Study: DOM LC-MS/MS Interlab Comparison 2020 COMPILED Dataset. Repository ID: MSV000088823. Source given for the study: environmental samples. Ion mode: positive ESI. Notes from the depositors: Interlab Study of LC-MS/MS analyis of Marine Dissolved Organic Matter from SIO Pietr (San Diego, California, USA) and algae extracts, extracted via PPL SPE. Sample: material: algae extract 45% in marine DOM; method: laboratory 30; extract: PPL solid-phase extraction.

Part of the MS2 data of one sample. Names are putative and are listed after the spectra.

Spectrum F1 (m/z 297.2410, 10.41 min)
67.0539; 476 = C5H7+
81.0694; 964 = C6H9+
83.0851; 544 = C6H11+
95.0850; 1000 = C7H11+
107.0849; 447 = C8H11+
109.1006; 663 = C8H13+
121.1004; 705 = C9H13+
135.1160; 529 = C10H15+
233.2251; 418 = C17H29+
279.2307; 469 = C18H31O2+
Spectrum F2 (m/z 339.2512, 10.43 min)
69.0696; 338 = C5H9+
81.0695; 340 = C6H9+
83.0851; 1000 = C6H11+
95.0850; 462 = C7H11+
97.1007; 230 = C7H13+
109.1007; 319 = C8H13+
111.0799; 547 = C7H11O+
139.0748; 247 = C8H11O2+
189.1112; 392 = C9H17O4+
307.2258; 271
Spectrum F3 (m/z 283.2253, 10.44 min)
81.0694; 433 = C6H9+
85.1007; 514 = C6H13+
95.0850; 514 = C7H11+
99.0799; 300 = C6H11O+
113.0954; 813 = C7H13O+
121.1005; 335 = C9H13+
141.0903; 386 = C8H13O2+
141.1267; 371 = C9H17O+
155.1058; 1000 = C9H15O2+
251.1992; 818 = C16H27O2+

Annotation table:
F1 (297.2410): The ion is C18H33O3+. (p = 1.00)
F2 (339.2512): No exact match. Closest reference: FA 18:2;O ([M+H]+ 297.2424), shifted by +42.0106 (+C2H2O). That gives C20H34O4 ([M+H]+). The formula is firmer than the structure.
F3 (283.2253): The ion is C17H31O3+.
